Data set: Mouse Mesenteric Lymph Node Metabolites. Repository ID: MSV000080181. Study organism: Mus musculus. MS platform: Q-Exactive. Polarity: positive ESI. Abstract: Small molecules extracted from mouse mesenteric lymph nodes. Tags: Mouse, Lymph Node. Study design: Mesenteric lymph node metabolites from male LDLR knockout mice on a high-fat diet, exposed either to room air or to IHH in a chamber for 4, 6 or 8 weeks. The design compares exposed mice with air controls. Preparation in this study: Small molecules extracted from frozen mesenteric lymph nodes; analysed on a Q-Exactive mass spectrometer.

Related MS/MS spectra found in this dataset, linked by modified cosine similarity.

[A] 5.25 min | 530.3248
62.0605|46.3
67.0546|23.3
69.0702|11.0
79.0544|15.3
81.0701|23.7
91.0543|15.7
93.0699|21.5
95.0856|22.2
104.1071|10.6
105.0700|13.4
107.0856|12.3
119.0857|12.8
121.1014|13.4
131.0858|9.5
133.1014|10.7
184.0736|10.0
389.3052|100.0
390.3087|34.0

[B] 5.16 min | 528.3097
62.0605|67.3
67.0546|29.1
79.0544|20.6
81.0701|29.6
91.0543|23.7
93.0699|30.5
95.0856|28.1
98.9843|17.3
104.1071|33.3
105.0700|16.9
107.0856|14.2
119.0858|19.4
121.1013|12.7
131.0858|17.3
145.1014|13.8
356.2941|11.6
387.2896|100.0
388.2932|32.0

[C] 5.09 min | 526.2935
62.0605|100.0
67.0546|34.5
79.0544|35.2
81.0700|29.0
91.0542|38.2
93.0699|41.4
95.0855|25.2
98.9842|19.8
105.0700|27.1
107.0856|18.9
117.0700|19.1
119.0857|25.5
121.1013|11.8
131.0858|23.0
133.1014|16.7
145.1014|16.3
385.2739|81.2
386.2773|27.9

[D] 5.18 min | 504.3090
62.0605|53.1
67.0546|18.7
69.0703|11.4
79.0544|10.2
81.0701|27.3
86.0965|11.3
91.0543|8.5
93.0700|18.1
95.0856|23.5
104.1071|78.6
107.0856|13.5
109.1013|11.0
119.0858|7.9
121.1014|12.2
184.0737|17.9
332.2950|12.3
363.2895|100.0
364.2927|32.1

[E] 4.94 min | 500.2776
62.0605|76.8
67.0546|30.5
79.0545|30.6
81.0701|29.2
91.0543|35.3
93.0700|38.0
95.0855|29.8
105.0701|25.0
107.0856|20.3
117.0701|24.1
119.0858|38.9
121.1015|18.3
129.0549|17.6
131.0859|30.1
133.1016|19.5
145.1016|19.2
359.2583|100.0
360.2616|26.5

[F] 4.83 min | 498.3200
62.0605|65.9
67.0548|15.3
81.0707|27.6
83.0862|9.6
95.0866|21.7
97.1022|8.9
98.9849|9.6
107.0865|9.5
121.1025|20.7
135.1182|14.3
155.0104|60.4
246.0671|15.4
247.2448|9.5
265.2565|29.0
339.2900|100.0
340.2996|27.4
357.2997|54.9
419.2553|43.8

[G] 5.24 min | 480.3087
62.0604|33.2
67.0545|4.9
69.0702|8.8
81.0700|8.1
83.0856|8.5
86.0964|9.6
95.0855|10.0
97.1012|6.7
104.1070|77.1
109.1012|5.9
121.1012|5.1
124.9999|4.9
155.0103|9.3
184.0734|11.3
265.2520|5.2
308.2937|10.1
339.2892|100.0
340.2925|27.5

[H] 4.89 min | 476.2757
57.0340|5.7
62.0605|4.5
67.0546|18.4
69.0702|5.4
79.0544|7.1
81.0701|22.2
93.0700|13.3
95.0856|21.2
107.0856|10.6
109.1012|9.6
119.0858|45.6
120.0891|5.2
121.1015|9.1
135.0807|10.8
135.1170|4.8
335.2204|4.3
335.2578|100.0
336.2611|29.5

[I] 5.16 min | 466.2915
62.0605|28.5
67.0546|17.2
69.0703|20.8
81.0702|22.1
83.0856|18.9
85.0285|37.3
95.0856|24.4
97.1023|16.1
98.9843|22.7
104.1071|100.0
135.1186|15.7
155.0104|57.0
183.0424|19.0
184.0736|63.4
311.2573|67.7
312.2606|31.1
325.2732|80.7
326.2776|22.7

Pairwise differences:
A = H +C4H6 (54.0491)
A = D +C2H2 (26.0158)
A = B +H2 (2.0151)
A = C +H4 (4.0313)
A = E +C2H6 (30.0471)
D = G +C2 (24.0003)
G = I +CH2 (14.0172)
F = G +H2O (18.0114)

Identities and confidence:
H: Level 3: LPE 18:3 | C23H42NO7P | [M+H]+. Double-bond position and branching are not determined.
A: Composition C27H49NO7P+; not identified further. Likely class: Glycerophospholipids. Confidence 1.00.
D: Composition C25H47NO7P+; not identified further. Likely class: Glycerophospholipids. May be an in-source fragment.
B: Composition C27H47NO7P+; not identified further. Likely class: Glycerophospholipids. Confidence 1.00.
C: LPE 22:6, C27H44NO7P, [M+H]+; lysophosphatidylethanolamine by its class-specific fragments.
E: LPE 20:5, C25H42NO7P, [M+H]+; lysophosphatidylethanolamine by its class-specific fragments.
G: Composition C23H47NO7P+; not identified further. Likely class: Glycerophospholipids.
I: Composition C22H45NO7P+; not identified further. Likely class: Glycerophospholipids.
F: Composition C23H49NO8P+; not identified further. Likely class: Glycerophospholipids.
